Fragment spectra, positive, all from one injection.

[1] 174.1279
#1 50.016:9
#2 51.022:100 C4H3+
#3 52.026:9
#4 54.032:4
#5 62.016:8
#6 63.023:23 C5H3+
#7 64.030:9
#8 65.038:72 C5H5+
#9 66.047:3
#10 74.012:3
#11 76.019:5
#12 76.029:5
#13 77.039:87 C6H5+ (loss of C6H11N)
#14 78.046:6
#15 79.054:3
#16 80.047:6
#17 89.037:62 C7H5+ (loss of C5H11N)
#18 90.041:13
#19 91.053:24 C7H7+ (loss of C5H9N)
#20 101.037:12 C8H5+ (loss of C4H11N)
#21 102.045:10
#22 103.051:15
#23 105.049:5
#24 115.052:29
#25 116.053:5
#26 118.057:6
#27 128.053:4
#28 128.066:9
#29 129.050:3
#30 130.060:5
#31 140.051:9
#32 143.073:6
#33 144.075:7
#34 155.064:3
#35 156.082:3
#36 164.057:3
Annotation?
The ion is C12H16N+. Elutes at 2.4 min.

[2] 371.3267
#1 55.054:13 C4H7+
#2 57.031:3
#3 57.069:100 C4H9+
#4 58.064:24 C3H8N+
#5 65.038:2
#6 67.054:11 C5H7+
#7 68.056:4
#8 69.069:5 C5H9+
#9 71.084:8 C5H11+
#10 78.034:2
#11 94.065:1
#12 95.083:3
#13 105.070:2
#14 109.102:5 C8H13+
#15 112.075:4
#16 115.054:2
#17 128.048:8
#18 135.980:3
#19 155.086:1
#20 156.082:2
#21 158.056:2
#22 158.092:5
#23 169.076:2
#24 170.073:4
#25 184.113:4
#26 185.976:2
#27 209.975:1
#28 217.075:3
#29 262.118:2
#30 339.180:5
#31 340.188:2
#32 341.196:5
Identity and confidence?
The ion is C21H43N2O3+. Elutes at 2.2 min.

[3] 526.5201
#1 55.055:17 C4H7+
#2 57.070:100 C4H9+
#3 58.073:6
#4 59.048:3
#5 67.054:7 C5H7+
#6 69.071:5 C5H9+
#7 70.065:50
#8 71.084:13 C5H11+
#9 72.089:2
#10 73.027:6 C3H5O2+
#11 81.069:4 C6H9+
#12 84.083:9
#13 86.096:3
#14 88.076:22
#15 89.078:3
#16 93.069:3
#17 95.086:13 C7H11+
#18 108.069:3
#19 116.106:3
#20 136.822:3
#21 146.092:2
#22 151.060:4
#23 153.086:2
#24 157.090:3
#25 158.062:2
#26 162.048:3
#27 211.055:4
#28 228.061:6
#29 230.076:3
#30 269.218:2
#31 283.260:3
#32 287.155:3
#33 299.097:3
#34 404.122:2
#35 423.194:2
#36 482.282:3
Which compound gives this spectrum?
The ion is C33H68NO3+. Elutes at 2.4 min.

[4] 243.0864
#1 51.022:38 C4H3+
#2 52.027:6
#3 55.055:4
#4 58.929:1
#5 63.022:6 C5H3+
#6 64.016:5
#7 65.038:17 C5H5+
#8 66.033:6
#9 70.065:3
#10 71.070:5
#11 75.022:5
#12 76.028:2
#13 77.038:100 C6H5+
#14 78.042:14
#15 80.050:1
#16 89.039:7 C7H5+
#17 90.043:4
#18 91.054:20 C7H7+
#19 92.055:6
#20 98.050:5
#21 100.018:2
#22 102.036:7
#23 102.047:6
#24 103.040:5
#25 103.053:7 C8H7+
#26 104.048:13 C7H6N+
#27 105.051:2
#28 116.051:14 C8H6N+
#29 130.041:3
#30 132.064:2
#31 141.054:2
#32 156.057:3
#33 168.053:1
#34 171.088:2
What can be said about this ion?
C12H10N4O2, [M+H]+: lumichrome or an isomer (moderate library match). c1c(C)c(C)cc2nc3c(O)nc(O)nc3nc12. (Organoheterocyclic compounds / Pteridines and derivatives). Elutes at 1.3 min.

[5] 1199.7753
#1 73.047:1
#2 84.053:1
#3 115.052:1
#4 116.062:1
#5 203.142:1 C14H19O+
#6 219.174:23 C15H23O+ (piece *Cc1cc(C(C)(C)C)c(O)c(C(C)(C)C)c1)
#7 220.174:1
#8 621.027:1
#9 681.438:1
#10 769.447:1
#11 839.476:1
#12 899.595:2
#13 900.606:1
#14 900.634:1
#15 921.582:4
#16 922.592:2
#17 923.596:1
#18 970.758:1
#19 970.842:1
#20 1184.009:1
#21 1199.776:100 C73H108NaO12+ (precursor)
Annotation?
C73H108O12, seen as [M+Na]+; assigned to Antioxidant 1010, CC(C)(C)c1cc(CCC(=O)OCC(COC(=O)CCc2cc(C(C)(C)C)c(O)c(C(C)(C)C)c2)(COC(=O)CCc2cc(C(C)(C)C)c(O)c(C(C)(C)C)c2)COC(=O)CCc2cc(C(C)(C)C)c(O)c(C(C)(C)C)c2)cc(C(C)(C)C)c1O. Elutes at 3.4 min.
Possible structures for C73H108O12 [M+Na]+ (probability): 91% Antioxidant 1010, CC(C)(C)c1cc(CCC(=O)OCC(COC(=O)CCc2cc(C(C)(C)C)c(O)c(C(C)(C)C)c2)(COC(=O)CCc2cc(C(C)(C)C)c(O)c(C(C)(C)C)c2)COC(=O)CCc2cc(C(C)(C)C)c(O)c(C(C)(C)C)c2)cc(C(C)(C)C)c1O; 9% something else

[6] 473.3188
#1 55.053:1
#2 57.047:2
#3 57.070:100 C4H9+
#4 58.073:6
#5 59.993:1
#6 61.985:3
#7 69.070:1
#8 77.039:18 C6H5+
#9 78.995:1
#10 79.053:1
#11 91.054:6 C7H7+
#12 95.049:3
#13 105.072:3
#14 108.897:2
#15 115.059:3
#16 119.082:3
#17 132.094:3
#18 137.001:2
#19 146.086:1
#20 147.117:3
#21 148.118:5
#22 153.064:1
#23 155.025:10
#24 156.029:3
#25 171.080:2
#26 173.034:7 C7H10O3P+
#27 174.033:3
#28 249.070:6
#29 250.067:4
Best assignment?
The ion is C29H46O3P+. Likely class: Benzene and substituted derivatives. Elutes at 3.1 min.

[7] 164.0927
#1 50.014:28
#2 51.023:43 C4H3+
#3 52.020:16 C3H2N+
#4 53.012:30 C2HN2+
#5 55.934:2
#6 56.934:9
#7 65.013:35 C3HN2+ (loss of C4H9N3)
#8 65.038:28
#9 66.021:100
#10 67.030:42 C3H3N2+ (loss of C4H7N3)
#11 89.044:8
#12 94.040:17 C4H4N3+ (loss of C3H6N2)
#13 121.046:14
Which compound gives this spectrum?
Ion formula probably C7H10N5+. Elutes at 0.7 min.

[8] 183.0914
#1 50.016:14
#2 51.022:96 C4H3+
#3 53.038:38 C4H5+
#4 55.056:12
#5 62.013:16
#6 63.022:69 C5H3+
#7 65.038:47 C5H5+
#8 67.036:13
#9 74.015:22
#10 75.023:37
#11 77.038:100 C6H5+
#12 78.033:21 C5H4N+
#13 78.045:12
#14 79.042:14
#15 87.022:17
#16 88.018:16
#17 88.031:32
#18 89.037:79 C7H5+ (loss of C5H6N2)
#19 90.040:16
#20 91.041:13
#21 92.053:17
#22 100.016:13
#23 101.037:29 C8H5+ (loss of C4H6N2)
#24 102.046:16
#25 105.044:13 C6H5N2+ (loss of C6H6)
#26 113.039:51 C9H5+ (loss of C3H6N2)
#27 114.038:15
#28 115.052:25
#29 126.044:25
#30 127.053:43 C10H7+ (loss of C2H4N2)
#31 128.051:14
#32 138.043:21
#33 139.053:82 C11H7+ (loss of CH4N2)
#34 140.048:28 C10H6N+ (loss of C2H5N)
#35 164.043:16
#36 166.064:17 C12H8N+ (loss of NH3)
Best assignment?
Likely formula C12H10N2 ([M+H]+, ion C12H11N2+). Elutes at 1.7 min.
Possible structures for C12H10N2 [M+H]+ (probability): 7% 5,10-dihydrophenazine, c1ccc2c(c1)Nc1ccccc1N2; 5% 9H-carbazol-3-amine, Nc1ccc2[nH]c3ccccc3c2c1; 88% something else

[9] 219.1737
#1 51.022:25 C4H3+
#2 51.897:4
#3 52.029:7
#4 53.040:2
#5 55.054:31 C4H7+
#6 65.039:12 C5H5+
#7 66.043:14
#8 77.038:49 C6H5+
#9 77.108:6
#10 78.041:43
#11 79.054:20 C6H7+
#12 80.053:7
#13 91.054:100 C7H7+
#14 92.058:9
#15 93.067:8
#16 103.050:4
#17 104.058:9
#18 105.068:13
#19 106.072:16
#20 107.050:10 C7H7O+
#21 108.000:9
#22 115.054:69 C9H7+
#23 116.058:11
#24 117.070:7 C9H9+
#25 120.081:9
#26 120.955:11
#27 127.057:8
#28 128.060:13
#29 129.067:21
#30 131.052:6
#31 152.060:3
#32 153.077:1
Which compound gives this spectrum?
The ion is C15H23O+. Elutes at 1.7 min.

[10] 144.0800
#1 51.023:71 C4H3+ (loss of C6H7N)
#2 52.030:19
#3 60.982:23
#4 62.013:10
#5 63.022:90 C5H3+ (loss of C5H7N)
#6 64.028:17
#7 74.012:19
#8 75.020:28
#9 77.039:11 C6H5+ (loss of C4H5N)
#10 78.069:10
#11 86.011:9
#12 87.024:5
#13 88.028:10
#14 89.037:100 C7H5+ (loss of C3H5N)
#15 90.040:16
#16 91.053:11 C7H7+ (loss of C3H3N)
#17 115.054:12 C9H7+ (loss of CH3N)
What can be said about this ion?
The ion is C10H10N+. Likely class: Quinolines and derivatives. Elutes at 1.5 min.

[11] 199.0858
#1 50.017:6
#2 51.022:60 C4H3+
#3 52.024:9
#4 55.019:7 C3H3O+
#5 62.015:3
#6 63.020:10
#7 72.936:2
#8 75.022:50
#9 76.027:10
#10 77.038:100 C6H5+
#11 78.043:13
#12 86.014:3
#13 87.020:8
#14 89.039:9 C7H5+
#15 90.047:9
#16 98.014:7
#17 101.037:52 C8H5+ (loss of C4H6N2O)
#18 102.038:21
#19 103.029:3
#20 113.035:9
#21 117.054:7
#22 126.046:28
#23 127.053:70 C10H7+ (loss of C2H4N2O)
#24 128.057:20
#25 129.069:12 C10H9+ (loss of C2H2N2O)
#26 150.034:7
#27 151.038:3
#28 152.045:12
#29 153.052:8
#30 154.059:8
#31 179.064:17
#32 181.078:8
What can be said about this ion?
Likely formula C12H10N2O ([M+H]+, ion C12H11N2O+). Elutes at 1.0 min.

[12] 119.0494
#1 50.015:51
#2 51.022:100 C4H3+ (loss of C4H4O)
#3 52.030:19
#4 61.007:22
#5 62.015:73
#6 63.021:9 C5H3+ (loss of C3H4O)
#7 65.037:15 C5H5+ (loss of C3H2O)
#8 66.043:5
#9 74.017:12
#10 75.021:15
#11 78.040:14
Identity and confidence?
The ion is C8H7O+. Elutes at 2.2 min.

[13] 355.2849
#1 54.042:6
#2 55.014:4
#3 55.054:100 C4H7+
#4 56.057:11
#5 57.033:23 C3H5O+
#6 57.070:37 C4H9+
#7 65.036:9
#8 66.045:4
#9 67.054:44 C5H7+
#10 68.060:5
#11 69.070:13 C5H9+
#12 70.065:9
#13 71.047:8 C4H7O+
#14 77.040:18 C6H5+
#15 78.037:2
#16 79.057:16
#17 81.070:14 C6H9+
#18 82.071:1
#19 91.054:10 C7H7+
#20 93.070:9 C7H9+
#21 95.079:5
#22 105.069:3
#23 118.066:4
#24 143.069:4
#25 156.075:5
#26 182.092:2
#27 199.027:3
#28 220.069:2
#29 255.110:4
#30 298.140:3
What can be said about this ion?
The ion is C21H39O4+. Elutes at 2.4 min.

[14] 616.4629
#1 55.053:15 C4H7+
#2 57.044:7
#3 57.069:100 C4H9+
#4 58.072:8
#5 62.059:1
#6 69.067:5
#7 71.084:39 C5H11+
#8 73.063:9 C4H9O+
#9 85.102:15 C6H13+
#10 86.104:4
#11 87.043:11 C4H7O2+
#12 88.047:4
#13 89.059:64 C4H9O2+
#14 105.066:3
#15 109.062:5
#16 118.066:4
#17 124.041:4
#18 149.069:3
#19 176.077:5
#20 188.816:3
#21 196.107:2
#22 198.129:6 C14H16N+
#23 206.828:8
#24 211.121:4
#25 233.130:3
#26 239.000:3
#27 251.116:1
#28 288.121:2
#29 353.305:2
#30 367.106:7
#31 386.917:2
#32 530.381:1
Best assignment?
Likely formula C30H62O11 ([M+NH4]+, ion C30H66NO11+). Likely class: Organooxygen compounds. Elutes at 2.3 min.
Possible structures for C30H62O11 [M+NH4]+ (probability): 49% CCCCCCCCCCOCCOCCOCCOCCOCCOCCOCCOCCOCCOCCO; 51% something else

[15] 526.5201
#1 55.054:11 C4H7+
#2 57.031:1
#3 57.070:100 C4H9+
#4 58.067:6
#5 67.054:7 C5H7+
#6 69.069:4 C5H9+
#7 70.065:33
#8 71.068:4
#9 71.087:10 C5H11+
#10 72.087:2
#11 73.028:2
#12 81.071:2
#13 82.074:2
#14 83.086:2
#15 84.092:2
#16 85.064:2
#17 85.102:6 C6H13+
#18 87.043:3
#19 88.075:35
#20 91.056:2
#21 95.084:7 C7H11+
#22 97.101:5 C7H13+
#23 100.110:3
#24 102.090:6
#25 103.092:1
#26 106.082:3
#27 109.102:1
#28 110.100:3
#29 154.058:2
#30 195.097:1
#31 196.201:2
#32 200.137:2
#33 283.263:4 C18H35O2+
#34 288.181:2
#35 376.886:2
#36 410.715:2
What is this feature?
The ion is C33H68NO3+. Elutes at 3.5 min.

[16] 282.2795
#1 53.037:12 C4H5+
#2 54.041:7
#3 55.018:37 C3H3O+
#4 55.054:100 C4H7+
#5 57.069:22 C4H9+
#6 58.064:6 C3H8N+
#7 60.082:4
#8 65.039:7 C5H5+
#9 67.050:3
#10 69.070:18 C5H9+
#11 72.044:2
#12 72.079:13
#13 77.039:16 C6H5+
#14 79.053:5 C6H7+
#15 91.054:16 C7H7+
#16 102.044:7
#17 154.062:8
Which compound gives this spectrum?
The ion is C18H36NO+. May be an in-source fragment. Elutes at 3.0 min.

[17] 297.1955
#1 53.038:35 C4H5+
#2 59.048:13 C3H7O+
#3 65.039:39 C5H5+
#4 68.051:17
#5 77.036:55
#6 80.048:52 C5H6N+
#7 91.053:91 C7H7+
#8 92.049:28 C6H6N+
#9 93.058:57
#10 102.047:21
#11 103.058:11
#12 106.050:11
#13 106.067:13
#14 107.062:16
#15 108.045:13 C6H6NO+
#16 108.071:10
#17 115.053:22 C9H7+
#18 116.058:11
#19 127.053:23 C10H7+
#20 133.071:13
#21 139.055:20 C11H7+
#22 140.057:11
#23 143.077:12
#24 151.052:47
#25 154.066:15
#26 161.011:18
#27 166.064:30 C12H8N+
#28 167.071:100
#29 168.074:16
#30 168.084:15
#31 169.075:11
#32 177.052:17
#33 179.069:47
#34 180.070:10
#35 181.073:17
#36 195.088:21
Identity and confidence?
Likely formula C19H24N2O ([M+H]+, ion C19H25N2O+). Elutes at 1.7 min.

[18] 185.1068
#1 51.023:73 C4H3+
#2 52.030:4
#3 53.039:82 C4H5+
#4 54.040:27
#5 61.007:13
#6 63.022:26 C5H3+
#7 64.027:5
#8 65.039:36 C5H5+
#9 66.036:8
#10 66.046:26
#11 67.042:5
#12 67.051:5
#13 69.044:4
#14 74.015:14
#15 75.022:6
#16 76.031:16
#17 77.038:15 C6H5+
#18 78.032:19 C5H4N+
#19 80.049:100 C5H6N+
#20 81.056:44
#21 87.024:4
#22 88.030:5
#23 89.038:26 C7H5+ (loss of C5H8N2)
#24 91.043:5
#25 93.061:11
#26 107.060:31 C6H7N2+ (loss of C6H6)
#27 108.067:4
#28 114.045:18
#29 115.054:15 C9H7+ (loss of C3H6N2)
#30 117.054:6
#31 127.043:5
#32 128.052:5
#33 130.058:8
#34 139.055:34 C11H7+ (loss of CH6N2)
#35 140.054:23
#36 166.063:7
Which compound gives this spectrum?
Likely formula C12H12N2 ([M+H]+, ion C12H13N2+). Elutes at 1.8 min.

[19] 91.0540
#1 50.013:63
#2 51.021:38
#3 61.007:100
#4 62.013:33
#5 63.022:42 C5H3+ (loss of C2H4)
Which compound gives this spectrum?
Ion formula probably C7H7+. Elutes at 2.2 min.

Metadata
Species: Antarctic bacteria
Instrument: Agilent QTOF
Medium: ISP4
Project: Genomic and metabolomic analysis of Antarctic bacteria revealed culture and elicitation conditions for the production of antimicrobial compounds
